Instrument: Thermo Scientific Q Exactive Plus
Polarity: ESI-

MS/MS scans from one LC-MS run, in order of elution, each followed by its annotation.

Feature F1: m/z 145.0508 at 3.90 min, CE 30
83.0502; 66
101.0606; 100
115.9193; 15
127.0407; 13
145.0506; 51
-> Ion formula C6H9O4-; adduct and structure open. Likely class: Fatty Acyls.
Peak assignments: 83.0502 C5H7O- (loss of CH2O3); 101.0606 C5H9O2- (loss of CO2); 127.0407 C6H7O3- (loss of H2O); 145.0506 precursor

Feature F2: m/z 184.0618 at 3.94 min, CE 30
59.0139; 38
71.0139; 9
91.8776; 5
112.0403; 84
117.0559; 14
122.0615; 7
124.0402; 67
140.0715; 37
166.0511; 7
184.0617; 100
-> Ion formula C8H10NO4-; adduct and structure open.
Peak assignments: 59.0139 C2H3O2- (loss of C6H7NO2); 71.0139 C3H3O2- (loss of C5H7NO2); 112.0403 C5H6NO2- (loss of C3H4O2); 117.0559 C5H9O3- (loss of C3HNO); 122.0615 C7H8NO- (loss of CH2O3); 124.0402 C6H6NO2- (loss of C2H4O2); 140.0715 C7H10NO2- (loss of CO2); 166.0511 C8H8NO3- (loss of H2O); 184.0617 precursor

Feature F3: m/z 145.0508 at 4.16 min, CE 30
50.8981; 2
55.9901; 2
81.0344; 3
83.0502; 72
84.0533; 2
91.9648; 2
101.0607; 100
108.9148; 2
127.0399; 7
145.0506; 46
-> Ion formula C6H9O4-; adduct and structure open. Likely class: Fatty Acyls.
Peak assignments: 83.0502 C5H7O- (loss of CH2O3); 101.0607 C5H9O2- (loss of CO2); 127.0399 C6H7O3- (loss of H2O); 145.0506 precursor

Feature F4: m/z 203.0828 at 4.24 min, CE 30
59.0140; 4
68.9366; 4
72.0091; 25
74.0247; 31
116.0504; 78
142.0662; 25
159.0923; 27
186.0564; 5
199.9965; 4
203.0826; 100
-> Neutral formula C11H12N2O2 ([M-H]-); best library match Tryptophan, SMILES c12ccccc1c(CC(N)C(=O)O)c[nH]2.
Peak assignments: 72.0091 C2H2NO2- (loss of C9H9N); 74.0247 C2H4NO2- glycinate; 116.0504 C8H6N- (piece *c1c[nH]c2ccccc12); 142.0662 C10H8N- (loss of CH3NO2); 159.0923 C10H11N2- (loss of CO2); 186.0564 C11H8NO2- (loss of NH3); 203.0826 precursor

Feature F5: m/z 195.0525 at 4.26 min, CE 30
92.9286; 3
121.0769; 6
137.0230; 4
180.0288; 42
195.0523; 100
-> Ion C7H7N4O3-, likely [M-H]- of C7H8N4O3; structure open. Likely class: Imidazopyrimidines.
Peak assignments: 180.0288 C6H4N4O3-•; 195.0523 precursor
Possible structures for C7H8N4O3 [M-H]- (probability): 1,3-dimethyluric acid, Cn1c(=O)c2[nH]c(=O)[nH]c2n(C)c1=O 0.41; 1,7-dimethyluric acid, Cn1c(=O)[nH]c2[nH]c(=O)n(C)c2c1=O 0.22; 6,8-dihydroxy-3,7-dimethylpurin-2-one, Cn1c(=O)[nH]c(=O)c2c1[nH]c(=O)n2C 0.11; other 0.26

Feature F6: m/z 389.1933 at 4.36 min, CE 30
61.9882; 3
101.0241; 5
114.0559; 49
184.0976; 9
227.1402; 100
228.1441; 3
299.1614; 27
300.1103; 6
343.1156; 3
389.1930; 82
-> Ion C17H29N2O8-, likely [M-H]- of C17H30N2O8; structure open. Likely class: Carboxylic acids and derivatives.
Peak assignments: 101.0241 C4H5O3-; 114.0559 C5H8NO2-; 184.0976 C9H14NO3-; 227.1402 C11H19N2O3- (loss of C6H10O5); 299.1614 C14H23N2O5- (loss of C3H6O3); 389.1930 precursor
Possible structures for C17H30N2O8 [M-H]- (probability): CC(C)CC(NCC(=O)C(O)C(O)C(O)CO)C(=O)N1CCCC1C(=O)O (in silico) 0.14; other 0.86

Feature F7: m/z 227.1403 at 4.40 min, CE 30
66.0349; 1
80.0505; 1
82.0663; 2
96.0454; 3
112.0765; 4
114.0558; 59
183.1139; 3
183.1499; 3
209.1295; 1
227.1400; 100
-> Ion formula C11H19N2O3-; adduct and structure open. Likely class: Carboxylic acids and derivatives.
Peak assignments: 82.0663 C5H8N- (loss of C6H11NO3); 96.0454 C5H6NO- (loss of C6H13NO2); 112.0765 C6H10NO- (loss of C5H9NO2); 114.0558 C5H8NO2- (loss of C6H11NO); 183.1139 C9H15N2O2- (loss of C2H4O); 183.1499 C10H19N2O- (loss of CO2); 227.1400 precursor

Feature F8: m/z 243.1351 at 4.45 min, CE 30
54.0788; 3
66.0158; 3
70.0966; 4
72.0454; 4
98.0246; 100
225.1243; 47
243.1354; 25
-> Ion C11H19N2O4-, likely [M-H]- of C11H20N2O4; structure open.
Peak assignments: 98.0246 C4H4NO2- (loss of C7H15NO2); 225.1243 C11H17N2O3- (loss of H2O); 243.1354 precursor
Possible structures for C11H20N2O4 [M-H]- (probability): 4-(3-morpholin-4-ylpropylamino)-4-oxobutanoic acid, O=C(O)CCC(=O)NCCCN1CCOCC1 0.23; CC(=O)NCCCCCNC(=O)CCC(=O)O (in silico) 0.03; other 0.74

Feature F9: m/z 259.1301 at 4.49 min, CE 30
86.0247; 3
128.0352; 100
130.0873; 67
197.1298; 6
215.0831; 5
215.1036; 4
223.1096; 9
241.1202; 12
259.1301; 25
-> Ion formula C11H19N2O5-; adduct and structure open. Likely class: Carboxylic acids and derivatives.
Peak assignments: 128.0352 C5H6NO3- (loss of C6H13NO2); 130.0873 C6H12NO2- (loss of C5H7NO3); 197.1298 C10H17N2O2- (loss of CH2O3); 223.1096 C11H15N2O3- (loss of 2 H2O); 241.1202 C11H17N2O4- (loss of H2O); 259.1301 precursor

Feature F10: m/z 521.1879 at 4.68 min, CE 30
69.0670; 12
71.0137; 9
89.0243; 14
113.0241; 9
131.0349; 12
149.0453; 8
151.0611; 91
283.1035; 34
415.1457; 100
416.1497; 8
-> Tentative composition C22H33O14-.
Peak assignments: 71.0137 C3H3O2-; 89.0243 C3H5O3-; 113.0241 C5H5O3-; 131.0349 C5H7O4-; 149.0453 C5H9O5-; 151.0611 C5H11O5-; 283.1035 C10H19O9-; 415.1457 C15H27O13- (loss of C7H6O)

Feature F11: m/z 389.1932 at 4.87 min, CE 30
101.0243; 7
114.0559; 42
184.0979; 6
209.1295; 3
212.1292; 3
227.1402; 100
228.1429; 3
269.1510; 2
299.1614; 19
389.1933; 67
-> Ion C17H29N2O8-, likely [M-H]- of C17H30N2O8; structure open. Likely class: Carboxylic acids and derivatives.
Peak assignments: 101.0243 C4H5O3-; 114.0559 C5H8NO2-; 184.0979 C9H14NO3-; 227.1402 C11H19N2O3- (loss of C6H10O5); 299.1614 C14H23N2O5- (loss of C3H6O3); 389.1933 precursor
Possible structures for C17H30N2O8 [M-H]- (probability): CC(C)CC(NCC(=O)C(O)C(O)C(O)CO)C(=O)N1CCCC1C(=O)O (in silico) 0.14; other 0.86

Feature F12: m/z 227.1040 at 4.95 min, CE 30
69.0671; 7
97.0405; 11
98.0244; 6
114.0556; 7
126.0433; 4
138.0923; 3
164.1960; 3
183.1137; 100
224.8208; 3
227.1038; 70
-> Ion C10H15N2O4-, likely [M-H]- of C10H16N2O4; structure open. Likely class: Carboxylic acids and derivatives.
Peak assignments: 97.0405 C4H5N2O- (loss of C6H10O3); 98.0244 C4H4NO2- (loss of C6H11NO2); 114.0556 C5H8NO2- (loss of C5H7NO2); 183.1137 C9H15N2O2- (loss of CO2); 227.1038 precursor
Possible structures for C10H16N2O4 [M-H]- (probability): CC(C)CC1NC(=O)C(CC(=O)O)NC1=O 0.14; 2-(5-butan-2-yl-3,6-dioxopiperazin-2-yl)acetic acid, CCC(C)C1NC(=O)C(CC(=O)O)NC1=O (in silico) 0.08; other 0.78

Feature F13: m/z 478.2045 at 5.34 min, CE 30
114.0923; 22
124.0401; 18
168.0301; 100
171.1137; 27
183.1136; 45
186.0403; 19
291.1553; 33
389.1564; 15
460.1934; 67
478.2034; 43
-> Ion C19H32N3O11-, likely [M-H]- of C19H33N3O11; structure open.
Peak assignments: 114.0923 C6H12NO-; 124.0401 C6H6NO2-; 168.0301 C7H6NO4-; 171.1137 C8H15N2O2-; 183.1136 C9H15N2O2-; 186.0403 C7H8NO5-; 291.1553 C12H23N2O6- (loss of C7H9NO5); 389.1564 C16H25N2O9- (loss of C3H7NO2); 460.1934 C19H30N3O10- (loss of H2O); 478.2034 precursor

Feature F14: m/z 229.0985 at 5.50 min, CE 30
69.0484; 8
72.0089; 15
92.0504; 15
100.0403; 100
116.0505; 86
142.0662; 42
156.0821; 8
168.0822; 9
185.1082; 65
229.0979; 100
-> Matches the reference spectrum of Tetrahydroharman-3-carboxylic acid. Formula C13H14N2O2, ion [M-H]-, structure CC1NC(C(=O)O)Cc2c1[nH]c1ccccc21.
Peak assignments: 72.0089 C2H2NO2- (loss of C11H11N); 92.0504 C6H6N- (loss of C7H7NO2); 100.0403 C4H6NO2- (loss of C9H7N); 116.0505 C8H6N- (loss of C5H7NO2); 142.0662 C10H8N- (loss of C3H5NO2); 156.0821 C11H10N- (loss of C2H3NO2); 168.0822 C12H10N- (loss of CH3NO2); 185.1082 C12H13N2- (loss of CO2); 229.0979 precursor

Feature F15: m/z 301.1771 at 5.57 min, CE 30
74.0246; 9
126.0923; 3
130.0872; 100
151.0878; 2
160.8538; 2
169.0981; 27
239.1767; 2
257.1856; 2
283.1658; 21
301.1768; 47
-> Ion C14H25N2O5-, likely [M-H]- of C14H26N2O5; structure open.
Peak assignments: 74.0246 C2H4NO2-; 130.0872 C6H12NO2- (loss of C8H13NO3); 169.0981 C8H13N2O2- (loss of C6H12O3); 283.1658 C14H23N2O4- (loss of H2O); 301.1768 precursor

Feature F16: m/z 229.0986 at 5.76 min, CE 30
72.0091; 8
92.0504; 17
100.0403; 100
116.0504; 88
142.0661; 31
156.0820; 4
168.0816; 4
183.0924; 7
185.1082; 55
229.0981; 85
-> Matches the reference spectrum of Tetrahydroharman-3-carboxylic acid. Formula C13H14N2O2, ion [M-H]-, structure C1c2c([nH]c3ccccc23)C(C)NC1C(=O)O.
Peak assignments: 72.0091 C2H2NO2- (loss of C11H11N); 92.0504 C6H6N- (loss of C7H7NO2); 100.0403 C4H6NO2- (loss of C9H7N); 116.0504 C8H6N- (loss of C5H7NO2); 142.0661 C10H8N- (loss of C3H5NO2); 156.0820 C11H10N- (loss of C2H3NO2); 168.0816 C12H10N- (loss of CH3NO2); 183.0924 C12H11N2- (loss of CH2O2); 185.1082 C12H13N2- (loss of CO2); 229.0981 precursor

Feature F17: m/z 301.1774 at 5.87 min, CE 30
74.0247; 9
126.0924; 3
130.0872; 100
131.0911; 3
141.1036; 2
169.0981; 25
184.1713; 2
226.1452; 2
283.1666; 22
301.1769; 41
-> Ion C14H25N2O5-, likely [M-H]- of C14H26N2O5; structure open. Likely class: Carboxylic acids and derivatives.
Peak assignments: 74.0247 C2H4NO2-; 130.0872 C6H12NO2- (loss of C8H13NO3); 169.0981 C8H13N2O2- (loss of C6H12O3); 283.1666 C14H23N2O4- (loss of H2O); 301.1769 precursor

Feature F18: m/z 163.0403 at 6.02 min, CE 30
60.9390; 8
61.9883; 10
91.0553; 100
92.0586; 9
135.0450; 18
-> Ion C9H7O3-, likely [M-H]- of C9H8O3; structure open.
Peak assignments: 91.0553 C7H7- (loss of C2O3); 135.0450 C8H7O2- (loss of CO)
Possible structures for C9H8O3 [M-H]- (probability): Phenylpyruvic acid, O=C(O)C(=O)Cc1ccccc1 0.25; hydroxy cinnamate, O=C(C=Cc1ccccc1)OO 0.04; other 0.71

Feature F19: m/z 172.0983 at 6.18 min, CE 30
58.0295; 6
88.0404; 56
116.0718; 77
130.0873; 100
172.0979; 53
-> Ion C8H14NO3-, likely [M-H]- of C8H15NO3; structure open. Likely class: Carboxylic acids and derivatives.
Peak assignments: 58.0295 C2H4NO- (loss of C6H10O2); 88.0404 C3H6NO2- (loss of C5H8O); 116.0718 C5H10NO2- (loss of C3H4O); 130.0873 C6H12NO2- (loss of C2H2O); 172.0979 precursor
Possible structures for C8H15NO3 [M-H]- (probability): 3-methyl-2-(propanoylamino)butanoic acid, CCC(=O)NC(C(=O)O)C(C)C 0.14; other 0.86

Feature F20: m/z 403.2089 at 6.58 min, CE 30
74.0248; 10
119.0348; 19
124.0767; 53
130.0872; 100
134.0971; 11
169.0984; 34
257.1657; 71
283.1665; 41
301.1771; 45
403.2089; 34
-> Ion C18H31N2O8-, likely [M-H]- of C18H32N2O8; structure open. Likely class: Carboxylic acids and derivatives.
Peak assignments: 74.0248 C2H4NO2-; 119.0348 C4H7O4-; 124.0767 C7H10NO-; 130.0872 C6H12NO2-; 134.0971 C9H12N-; 169.0984 C8H13N2O2-; 257.1657 C16H21N2O- (loss of C2H10O7); 283.1665 C14H23N2O4- (loss of C4H8O4); 301.1771 C14H25N2O5- (loss of C4H6O3); 403.2089 precursor

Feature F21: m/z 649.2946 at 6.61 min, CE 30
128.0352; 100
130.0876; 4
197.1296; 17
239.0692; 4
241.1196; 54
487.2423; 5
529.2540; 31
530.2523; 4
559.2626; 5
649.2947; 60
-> No annotation.

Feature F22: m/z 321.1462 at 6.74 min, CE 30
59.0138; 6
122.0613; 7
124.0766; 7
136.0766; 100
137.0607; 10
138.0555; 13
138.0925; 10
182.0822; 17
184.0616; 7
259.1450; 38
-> Ion C16H21N2O5-, likely [M-H]- of C16H22N2O5; structure open.
Peak assignments: 59.0138 C2H3O2-; 122.0613 C7H8NO- (loss of C9H13NO4); 124.0766 C7H10NO- (loss of C9H11NO4); 136.0766 C8H10NO- (loss of C8H11NO4); 137.0607 C8H9O2- (loss of C8H12N2O3); 138.0555 C7H8NO2- (loss of C9H13NO3); 138.0925 C8H12NO- (loss of C8H9NO4); 182.0822 C9H12NO3- (loss of C7H9NO2); 184.0616 C8H10NO4- (loss of C8H11NO); 259.1450 C15H19N2O2- (loss of CH2O3)

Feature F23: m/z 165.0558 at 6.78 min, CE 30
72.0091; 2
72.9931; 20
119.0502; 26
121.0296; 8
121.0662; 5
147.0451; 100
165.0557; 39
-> Ion formula C9H9O3-; adduct and structure open.
Peak assignments: 72.9931 C2HO3- (loss of C7H8); 119.0502 C8H7O- (loss of CH2O2); 121.0296 C7H5O2- (loss of C2H4O); 121.0662 C8H9O- (loss of CO2); 147.0451 C9H7O2- (loss of H2O); 165.0557 precursor

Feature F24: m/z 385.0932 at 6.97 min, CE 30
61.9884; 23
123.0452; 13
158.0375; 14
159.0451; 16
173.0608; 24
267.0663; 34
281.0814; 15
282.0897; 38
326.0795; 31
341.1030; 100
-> Ion formula C20H17O8-; adduct and structure open.
Peak assignments: 123.0452 C7H7O2-; 158.0375 C10H6O2-•; 159.0451 C10H7O2-; 173.0608 C11H9O2-; 267.0663 C16H11O4- (loss of C4H6O4); 281.0814 C17H13O4- (loss of C3H4O4); 282.0897 C17H14O4-•; 326.0795 C18H14O6-•; 341.1030 C19H17O6- (loss of CO2)

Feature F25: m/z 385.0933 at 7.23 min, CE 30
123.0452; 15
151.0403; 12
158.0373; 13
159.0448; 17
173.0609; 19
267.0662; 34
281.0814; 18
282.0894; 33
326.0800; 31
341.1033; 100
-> Ion C20H17O8-, likely [M-H]- of C20H18O8; structure open.
Peak assignments: 123.0452 C7H7O2-; 151.0403 C8H7O3-; 158.0373 C10H6O2-•; 159.0448 C10H7O2-; 173.0609 C11H9O2-; 267.0662 C16H11O4- (loss of C4H6O4); 281.0814 C17H13O4- (loss of C3H4O4); 282.0894 C17H14O4-•; 326.0800 C18H14O6-•; 341.1033 C19H17O6- (loss of CO2)
Possible structures for C20H18O8 [M-H]- (probability): COc1cc(C2c3cc(O)c(OC)cc3C=C(C(=O)O)C2C(=O)O)ccc1O 0.08; COc1cc(C=C(C(=O)O)c2c(C=CC(=O)O)ccc(OC)c2O)ccc1O 0.03; COc1cc(C=C(C(=O)O)C(=Cc2ccc(O)c(OC)c2)C(=O)O)ccc1O 0.03; other 0.86

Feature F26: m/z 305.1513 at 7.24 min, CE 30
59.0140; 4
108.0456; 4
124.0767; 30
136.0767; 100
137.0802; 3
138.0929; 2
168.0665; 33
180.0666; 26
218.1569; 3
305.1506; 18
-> Ion formula C16H21N2O4-; adduct and structure open.
Peak assignments: 59.0140 C2H3O2-; 108.0456 C6H6NO- (loss of C10H15NO3); 124.0767 C7H10NO- (loss of C9H11NO3); 136.0767 C8H10NO- (loss of C8H11NO3); 168.0665 C8H10NO3- (loss of C8H11NO); 180.0666 C9H10NO3- (loss of C7H11NO); 305.1506 precursor

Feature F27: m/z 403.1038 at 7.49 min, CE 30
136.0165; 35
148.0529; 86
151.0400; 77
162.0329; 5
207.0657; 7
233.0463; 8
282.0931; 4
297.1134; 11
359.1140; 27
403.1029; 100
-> Ion C20H19O9-, likely [M-H]- of C20H20O9; structure open.
Peak assignments: 136.0165 C7H4O3-•; 148.0529 C9H8O2-•; 151.0400 C8H7O3-; 207.0657 C11H11O4- (loss of C9H8O5); 233.0463 C12H9O5- (loss of C8H10O4); 297.1134 C18H17O4- (loss of C2H2O5); 359.1140 C19H19O7- (loss of CO2); 403.1029 precursor
Possible structures for C20H20O9 [M-H]- (probability): COc1cc(C2OC(c3ccc(O)c(OC)c3)C(C(=O)O)C2C(=O)O)ccc1O 0.21; other 0.79

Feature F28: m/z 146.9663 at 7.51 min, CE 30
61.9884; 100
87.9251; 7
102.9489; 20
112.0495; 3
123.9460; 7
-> Unknown.

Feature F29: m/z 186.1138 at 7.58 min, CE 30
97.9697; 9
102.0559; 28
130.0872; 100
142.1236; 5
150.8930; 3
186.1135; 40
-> Ion C9H16NO3-, likely [M-H]- of C9H17NO3; structure open. Likely class: Carboxylic acids and derivatives.
Peak assignments: 102.0559 C4H8NO2- (loss of C5H8O); 130.0872 C6H12NO2- (loss of C3H4O); 142.1236 C8H16NO- (loss of CO2); 186.1135 precursor

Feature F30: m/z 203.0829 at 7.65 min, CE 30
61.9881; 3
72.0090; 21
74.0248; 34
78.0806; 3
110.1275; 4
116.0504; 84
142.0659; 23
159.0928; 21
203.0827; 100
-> [M-H]-, C11H12N2O2, NC(Cc1c[nH]c2ccccc12)C(=O)O, Tryptophan [level 2]. Compound class: Indoles and derivatives.
Peak assignments: 72.0090 C2H2NO2- (loss of C9H9N); 74.0248 C2H4NO2- glycinate; 116.0504 C8H6N- (piece *c1c[nH]c2ccccc12); 142.0659 C10H8N- (loss of CH3NO2); 159.0928 C10H11N2- (loss of CO2); 203.0827 precursor
